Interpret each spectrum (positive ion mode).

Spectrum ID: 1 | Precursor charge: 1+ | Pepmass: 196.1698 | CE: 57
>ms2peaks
55.0180,1 (C3H3O+ (loss of C9H19N))
55.0545,6 (C4H7+ (loss of C8H15NO))
56.0498,1 (C3H6N+ (loss of C9H16O))
67.0544,6 (C5H7+ (loss of C7H15NO))
69.0700,3 (C5H9+ (loss of C7H13NO))
70.0651,1 (C4H8N+ (loss of C8H14O))
79.0543,3 (C6H7+ (loss of C6H15NO))
81.0700,5 (C6H9+ (loss of C6H13NO))
83.0856,1 (C6H11+ (loss of C6H11NO))
84.0445,5 (C4H6NO+ (loss of C8H16))
84.0809,1 (C5H10N+ (loss of C7H12O))
91.0540,1 (C7H7+ (loss of C5H15NO))
93.0700,1 (C7H9+ (loss of C5H13NO))
95.0856,5 (C7H11+ (loss of C5H11NO))
97.0645,1 (C6H9O+ (loss of C6H13N))
98.0603,1 (C5H8NO+ (loss of C7H14))
98.0964,1 (C6H12N+ (loss of C6H10O))
105.0699,1 (C8H9+ (loss of C4H13NO))
109.1014,1 (C8H13+ (loss of C4H9NO))
119.0857,1 (C9H11+ (loss of C3H11NO))
133.1005,1 (C10H13+ (loss of C2H9NO))
161.1324,1 (C12H17+ (loss of H2O + NH3))
178.1595,1 (C12H20N+ (loss of H2O))
196.1698,100 (C12H22NO+ precursor)
Ion C12H22NO+, likely [M+H]+ of C12H21NO; structure open. (p = 0.74). tR 9.4 min.
Ranked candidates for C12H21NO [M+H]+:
  5-[(E)-oct-1-enyl]pyrrolidin-2-one, CCCCCCC=CC1CCC(=O)N1 0.16
  none of these 0.84

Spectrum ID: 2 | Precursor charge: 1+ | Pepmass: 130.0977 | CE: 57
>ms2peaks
56.0498,3
60.0559,56
70.0653,92 (C4H8N+ (loss of CH4N2O))
71.0493,100 (C4H7O+ (loss of CH5N3))
84.0444,7 (C4H6NO+ (loss of CH6N2))
84.0809,18
88.0760,8 (C4H10NO+ (loss of CH2N2))
130.0976,51 (C5H12N3O+ precursor)
Composition C5H12N3O+; not identified further. May be an in-source fragment. (p = 1.00). tR 9.4 min.

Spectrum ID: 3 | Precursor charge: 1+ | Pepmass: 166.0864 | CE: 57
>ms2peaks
53.0389,3 (C4H5+ (loss of C5H7NO2))
79.0543,4 (C6H7+ (piece *c1ccccc1))
91.0544,5 (C7H7+ benzyl/tropylium)
93.0702,3 (C7H9+ (piece *Cc1ccccc1))
95.0490,4 (C6H7O+ (loss of C3H5NO))
103.0544,32 (C8H7+ (loss of CH5NO2))
107.0495,2 (C7H7O+ (loss of C2H5NO))
120.0809,100 (C8H10N+ phenylalanine immonium)
131.0493,2
166.0856,2 (C9H12NO2+ precursor)
Putatively Phenylalanine (C9H11NO2, [M+H]+): NC(Cc1ccccc1)C(=O)O. (Organic acids and derivatives > Carboxylic acids and derivatives). tR 9.4 min.

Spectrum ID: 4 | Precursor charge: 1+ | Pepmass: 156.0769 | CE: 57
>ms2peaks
56.0497,5 (C3H6N+ (loss of C3H4N2O2))
81.0448,3 (C4H5N2+ (piece *Cc1cnc[nH]1))
82.0526,7
83.0605,19 (C4H7N2+ (piece *Cc1cnc[nH]1))
93.0448,11 (C5H5N2+ (loss of CH5NO2))
95.0605,7 (C5H7N2+ (loss of CH3NO2))
110.0714,100 (C5H8N3+ histidine immonium)
156.0769,14 (C6H10N3O2+ precursor)
histidine, C6H9N3O2, [M+H]+, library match (level 2). SMILES C(c1cnc[nH]1)C(N)C(=O)O. (Carboxylic acids and derivatives). tR 9.5 min.

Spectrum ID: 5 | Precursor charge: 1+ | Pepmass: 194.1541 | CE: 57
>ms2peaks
53.0388,1 (C4H5+ (loss of C8H15NO))
55.0183,1 (C3H3O+ (loss of C9H17N))
55.0545,1 (C4H7+ (loss of C8H13NO))
56.0499,1 (C3H6N+ (loss of C9H14O))
58.0653,1 (C3H8N+ (loss of C9H12O))
67.0544,4 (C5H7+ (loss of C7H13NO))
69.0699,1 (C5H9+ (loss of C7H11NO))
70.0653,3 (C4H8N+ (loss of C8H12O))
79.0544,3 (C6H7+ (loss of C6H13NO))
81.0700,3 (C6H9+ (loss of C6H11NO))
84.0445,2 (C4H6NO+ (loss of C8H14))
84.0808,2 (C5H10N+ (loss of C7H10O))
91.0544,2 (C7H7+ (loss of C5H13NO))
93.0701,2 (C7H9+ (loss of C5H11NO))
95.0491,1 (C6H7O+ (loss of C6H13N))
95.0855,2 (C7H11+ (loss of C5H9NO))
96.0807,1 (C6H10N+ (loss of C6H10O))
98.0602,2 (C5H8NO+ (loss of C7H12))
98.0965,1 (C6H12N+ (loss of C6H8O))
105.0700,1 (C8H9+ (loss of C4H11NO))
107.0495,2 (C7H7O+ (loss of C5H13N))
107.0854,1 (C8H11+ (loss of C4H9NO))
135.0442,2
138.0918,1 (C8H12NO+ (loss of C4H8))
176.1436,1 (C12H18N+ (loss of H2O))
188.9251,1
194.1543,100 (C12H20NO+ precursor)
Ion C12H20NO+, likely [M+H]+ of C12H19NO; structure open. (p = 0.86). tR 9.5 min.
Ranked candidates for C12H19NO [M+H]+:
  1-azatricyclo[7.3.1.05,13]tridecan-2-one, O=C1CCC2CCCC3CCCN1C32 0.15
  4-methyl-9-azatricyclo[7.3.0.03,5]dodecan-8-one, CC1C2CCC(=O)N3CCCC3CC12 0.06
  C=CCC1CCCC(=O)N2CCCC12 0.05
  none of these 0.74

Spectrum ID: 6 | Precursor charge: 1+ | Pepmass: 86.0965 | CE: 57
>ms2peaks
53.0025,5
56.0497,9 (C3H6N+ (loss of C2H6))
57.0576,12
69.0337,10
69.0701,36 (C5H9+ (loss of NH3))
86.0965,100 (C5H12N+ precursor)
Tentative composition C5H12N+. (p = 0.88). tR 9.5 min.

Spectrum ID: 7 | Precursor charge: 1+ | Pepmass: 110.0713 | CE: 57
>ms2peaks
56.0498,27 (C3H6N+ (loss of C2H2N2))
68.0494,2
81.0449,8 (C4H5N2+ (loss of CH3N))
82.0526,7
83.0605,75 (C4H7N2+ (loss of HCN))
93.0448,46 (C5H5N2+ (loss of NH3))
110.0714,100 (C5H8N3+ precursor)
Composition C5H8N3+; not identified further. May be an in-source fragment. (p = 1.00). tR 9.5 min.

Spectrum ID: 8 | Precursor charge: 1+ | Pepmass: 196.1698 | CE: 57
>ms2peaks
53.0388,1 (C4H5+ (loss of C8H17NO))
55.0180,1 (C3H3O+ (loss of C9H19N))
55.0545,6 (C4H7+ (loss of C8H15NO))
56.0499,1 (C3H6N+ (loss of C9H16O))
65.0388,1 (C5H5+ (loss of C7H17NO))
67.0544,6 (C5H7+ (loss of C7H15NO))
69.0700,2 (C5H9+ (loss of C7H13NO))
70.0652,1 (C4H8N+ (loss of C8H14O))
79.0544,2 (C6H7+ (loss of C6H15NO))
81.0699,5 (C6H9+ (loss of C6H13NO))
83.0855,1 (C6H11+ (loss of C6H11NO))
84.0445,4 (C4H6NO+ (loss of C8H16))
84.0806,1 (C5H10N+ (loss of C7H12O))
91.0542,2 (C7H7+ (loss of C5H15NO))
93.0700,1 (C7H9+ (loss of C5H13NO))
95.0855,4 (C7H11+ (loss of C5H11NO))
105.0703,1 (C8H9+ (loss of C4H13NO))
119.0853,1 (C9H11+ (loss of C3H11NO))
133.1013,1 (C10H13+ (loss of C2H9NO))
149.1323,1 (C11H17+ (loss of CH5NO))
161.1328,1 (C12H17+ (loss of H2O + NH3))
178.1586,1 (C12H20N+ (loss of H2O))
196.1698,100 (C12H22NO+ precursor)
Ion C12H22NO+, likely [M+H]+ of C12H21NO; structure open. (p = 0.75). tR 9.5 min.
Ranked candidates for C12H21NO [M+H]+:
  5-[(E)-oct-1-enyl]pyrrolidin-2-one, CCCCCCC=CC1CCC(=O)N1 0.16
  none of these 0.84

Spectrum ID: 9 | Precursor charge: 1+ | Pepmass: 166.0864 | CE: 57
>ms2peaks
53.0388,3 (C4H5+ (loss of C5H7NO2))
79.0543,3 (C6H7+ (piece *c1ccccc1))
91.0543,5 (C7H7+ benzyl/tropylium)
93.0701,3 (C7H9+ (piece *Cc1ccccc1))
95.0494,4 (C6H7O+ (loss of C3H5NO))
103.0544,32 (C8H7+ (loss of CH5NO2))
107.0491,2 (C7H7O+ (loss of C2H5NO))
120.0809,100 (C8H10N+ phenylalanine immonium)
131.0494,2
166.0852,2 (C9H12NO2+ precursor)
[M+H]+, C9H11NO2, NC(Cc1ccccc1)C(=O)O, Phenylalanine [level 2]. Compound class: Organic acids and derivatives > Carboxylic acids and derivatives. tR 9.5 min.

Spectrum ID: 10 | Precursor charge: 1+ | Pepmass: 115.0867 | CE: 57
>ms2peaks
70.0653,100 (C4H8N+ (loss of CH3NO))
97.0763,4 (C5H9N2+ (loss of H2O))
115.0868,8 (C5H11N2O+ precursor)
Composition C5H11N2O+; not identified further. Class: Carboxylic acids and derivatives. (p = 1.00). tR 9.5 min.
Ranked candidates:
  3-aminopiperidin-2-one, NC1CCCNC1=O as [M+H]+ 0.34
  Ornithine, NCCCC(N)C(=O)O as [M+H-H2O]+ 0.28
  prolinamide, NC(=O)C1CCCN1 as [M+H]+ 0.07
  none of these 0.31

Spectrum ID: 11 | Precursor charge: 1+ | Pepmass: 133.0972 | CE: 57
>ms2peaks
70.0653,100 (C4H8N+ (loss of CH5NO2))
71.0493,5 (C4H7O+ (loss of CH6N2O))
87.0998,4
116.0708,17 (C5H10NO2+ (loss of NH3))
Composition C5H13N2O2+; not identified further. Class: Carboxylic acids and derivatives. (p = 1.00). tR 9.5 min.

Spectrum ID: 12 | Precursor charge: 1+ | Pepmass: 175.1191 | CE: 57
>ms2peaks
60.0559,27
70.0653,100 (C4H8N+ (loss of C2H7N3O2))
72.0809,4 (C4H10N+ (loss of C2H5N3O2))
112.0870,3 (C5H10N3+ (loss of CH5NO2))
116.0708,20 (C5H10NO2+ (piece *CCCC(N)C(=O)O))
130.0977,9 (C5H12N3O+ (loss of CH3NO))
158.0927,6 (C6H12N3O2+ (loss of NH3))
175.1192,27 (C6H15N4O2+ precursor)
Putatively Arginine (C6H14N4O2, [M+H]+): N=C(N)NCCCC(N)C(=O)O A positional isomer or stereoisomer could give the same spectrum. Compound class: Organic acids and derivatives > Carboxylic acids and derivatives. tR 9.6 min.

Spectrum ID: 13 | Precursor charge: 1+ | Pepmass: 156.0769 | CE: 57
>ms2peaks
56.0498,7 (C3H6N+ (loss of C3H4N2O2))
81.0448,3 (C4H5N2+ (piece *Cc1cnc[nH]1))
82.0526,7
83.0605,19 (C4H7N2+ (piece *Cc1cnc[nH]1))
93.0448,11 (C5H5N2+ (loss of CH5NO2))
95.0605,7 (C5H7N2+ (loss of CH3NO2))
110.0714,100 (C5H8N3+ histidine immonium)
156.0769,15 (C6H10N3O2+ precursor)
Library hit: histidine; C6H9N3O2; [M+H]+; NC(Cc1cnc[nH]1)C(=O)O. (Organic acids and derivatives > Carboxylic acids and derivatives). tR 9.6 min.

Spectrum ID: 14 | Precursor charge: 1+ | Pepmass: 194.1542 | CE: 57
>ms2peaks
53.0388,1 (C4H5+ (loss of C8H15NO))
55.0181,1 (C3H3O+ (loss of C9H17N))
55.0544,2 (C4H7+ (loss of C8H13NO))
56.0499,1 (C3H6N+ (loss of C9H14O))
58.0654,1 (C3H8N+ (loss of C9H12O))
65.0387,1 (C5H5+ (loss of C7H15NO))
67.0544,4 (C5H7+ (loss of C7H13NO))
69.0700,1 (C5H9+ (loss of C7H11NO))
70.0653,4 (C4H8N+ (loss of C8H12O))
79.0544,4 (C6H7+ (loss of C6H13NO))
81.0700,4 (C6H9+ (loss of C6H11NO))
84.0445,2 (C4H6NO+ (loss of C8H14))
84.0809,2 (C5H10N+ (loss of C7H10O))
91.0544,2 (C7H7+ (loss of C5H13NO))
93.0701,3 (C7H9+ (loss of C5H11NO))
95.0493,1 (C6H7O+ (loss of C6H13N))
95.0855,2 (C7H11+ (loss of C5H9NO))
96.0807,1 (C6H10N+ (loss of C6H10O))
98.0604,3 (C5H8NO+ (loss of C7H12))
98.0965,1 (C6H12N+ (loss of C6H8O))
105.0699,1 (C8H9+ (loss of C4H11NO))
107.0496,2 (C7H7O+ (loss of C5H13N))
107.0857,1 (C8H11+ (loss of C4H9NO))
109.0649,1 (C7H9O+ (loss of C5H11N))
110.0967,1 (C7H12N+ (loss of C5H8O))
135.0440,2
176.1434,1 (C12H18N+ (loss of H2O))
194.1542,100 (C12H20NO+ precursor)
Ion C12H20NO+, likely [M+H]+ of C12H19NO; structure open. (p = 0.86). tR 9.6 min.
Ranked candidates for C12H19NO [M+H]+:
  1-azatricyclo[7.3.1.05,13]tridecan-2-one, O=C1CCC2CCCC3CCCN1C32 0.15
  4-methyl-9-azatricyclo[7.3.0.03,5]dodecan-8-one, CC1C2CCC(=O)N3CCCC3CC12 0.06
  C=CCC1CCCC(=O)N2CCCC12 0.05
  none of these 0.74

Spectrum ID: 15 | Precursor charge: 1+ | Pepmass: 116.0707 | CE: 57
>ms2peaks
70.0653,100 (C4H8N+ (loss of CH2O2))
116.0708,11 (C5H10NO2+ precursor)
Composition C5H10NO2+; not identified further. Another ion of the same compound would help confirm this. (p = 0.98). tR 9.6 min.

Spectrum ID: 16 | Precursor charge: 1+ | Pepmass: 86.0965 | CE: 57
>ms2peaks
53.0024,6
56.0497,7 (C3H6N+ (loss of C2H6))
57.0575,14
58.0654,4 (C3H8N+ (loss of C2H4))
64.0344,2
69.0336,9
69.0700,32 (C5H9+ (loss of NH3))
86.0965,100 (C5H12N+ precursor)
Composition C5H12N+; not identified further. (p = 1.00). tR 9.6 min.

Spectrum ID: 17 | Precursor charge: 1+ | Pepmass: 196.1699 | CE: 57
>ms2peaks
53.0387,1 (C4H5+ (loss of C8H17NO))
55.0180,1 (C3H3O+ (loss of C9H19N))
55.0545,7 (C4H7+ (loss of C8H15NO))
56.0496,1 (C3H6N+ (loss of C9H16O))
57.0702,1 (C4H9+ (loss of C8H13NO))
67.0544,7 (C5H7+ (loss of C7H15NO))
69.0701,3 (C5H9+ (loss of C7H13NO))
70.0653,2 (C4H8N+ (loss of C8H14O))
79.0543,3 (C6H7+ (loss of C6H15NO))
81.0700,7 (C6H9+ (loss of C6H13NO))
83.0856,2 (C6H11+ (loss of C6H11NO))
84.0446,4 (C4H6NO+ (loss of C8H16))
84.0807,1 (C5H10N+ (loss of C7H12O))
91.0545,2 (C7H7+ (loss of C5H15NO))
93.0699,1 (C7H9+ (loss of C5H13NO))
95.0857,5 (C7H11+ (loss of C5H11NO))
97.0648,1 (C6H9O+ (loss of C6H13N))
105.0697,1 (C8H9+ (loss of C4H13NO))
107.0851,1 (C8H11+ (loss of C4H11NO))
119.0857,1 (C9H11+ (loss of C3H11NO))
149.1326,1 (C11H17+ (loss of CH5NO))
161.1326,1 (C12H17+ (loss of H2O + NH3))
178.1586,1 (C12H20N+ (loss of H2O))
196.1698,100 (C12H22NO+ precursor)
Ion C12H22NO+, likely [M+H]+ of C12H21NO; structure open. (p = 0.75). tR 9.6 min.
Ranked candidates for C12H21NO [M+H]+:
  5-[(E)-oct-1-enyl]pyrrolidin-2-one, CCCCCCC=CC1CCC(=O)N1 0.16
  none of these 0.84

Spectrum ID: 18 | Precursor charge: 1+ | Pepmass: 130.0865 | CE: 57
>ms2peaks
56.0498,8 (C3H6N+ (loss of C3H6O2))
70.0653,2
84.0444,2
84.0809,100 (C5H10N+ (loss of CH2O2))
130.0866,16 (C6H12NO2+ precursor)
Composition C6H12NO2+; not identified further. Class: Carboxylic acids and derivatives. (p = 1.00). tR 9.6 min.

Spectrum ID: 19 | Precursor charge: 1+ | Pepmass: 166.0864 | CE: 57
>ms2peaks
79.0543,2 (C6H7+ (loss of C3H5NO2))
91.0543,3 (C7H7+ (loss of C2H5NO2))
93.0700,3 (C7H9+ (loss of C2H3NO2))
95.0493,3
103.0543,21 (C8H7+ (loss of CH5NO2))
107.0494,2 (C7H7O+ (loss of C2H5NO))
120.0809,100 (C8H10N+ (loss of CH2O2))
131.0496,2 (C9H7O+ (loss of H2O + NH3))
166.0857,3 (C9H12NO2+ precursor)
Level 2: Phenylalanine | C9H11NO2 | [M+H]+ | NC(Cc1ccccc1)C(=O)O. Class: Carboxylic acids and derivatives. tR 9.6 min.

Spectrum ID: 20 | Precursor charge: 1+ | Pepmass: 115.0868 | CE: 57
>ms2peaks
70.0653,100 (C4H8N+ (loss of CH3NO))
97.0761,4 (C5H9N2+ (loss of H2O))
115.0866,9 (C5H11N2O+ precursor)
Composition C5H11N2O+; not identified further. Class: Carboxylic acids and derivatives. May be an in-source fragment. (p = 1.00). tR 9.6 min.

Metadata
Organism listed for the study: Eggerthella lenta
Acquired on: Thermo Q Exactive HF hybrid Orbitrap
Sample: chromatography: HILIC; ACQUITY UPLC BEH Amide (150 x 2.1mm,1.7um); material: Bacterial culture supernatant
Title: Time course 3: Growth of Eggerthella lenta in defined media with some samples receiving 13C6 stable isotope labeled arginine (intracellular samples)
